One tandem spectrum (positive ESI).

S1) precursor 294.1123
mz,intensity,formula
77.037,1,
103.055,30,C8H7+ (C10H9NO3 lost)
104.051,1,
114.066,16,
115.052,2,
117.069,4,C9H9+ (C9H7NO3 lost)
161.097,7,
165.073,1,
167.085,1,
203.106,3,
206.098,10,
221.115,4,
234.038,1,
234.091,20,C16H12NO+ (piece *Cc1nc(-c2ccccc2)c(-c2ccccc2)o1)
248.113,2,
252.161,2,
259.122,2,
276.101,70,C18H14NO2+ (H2O lost)
277.124,2,
277.179,3,
277.204,1,
294.111,100,precursor
Assignment: [M+H]+, C18H15NO3, O=C(O)CCc1nc(-c2ccccc2)c(-c2ccccc2)o1, oxaprozin [level 2]. Compound class: Organoheterocyclic compounds > Azoles. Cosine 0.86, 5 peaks. It comes off at 0.4 min.

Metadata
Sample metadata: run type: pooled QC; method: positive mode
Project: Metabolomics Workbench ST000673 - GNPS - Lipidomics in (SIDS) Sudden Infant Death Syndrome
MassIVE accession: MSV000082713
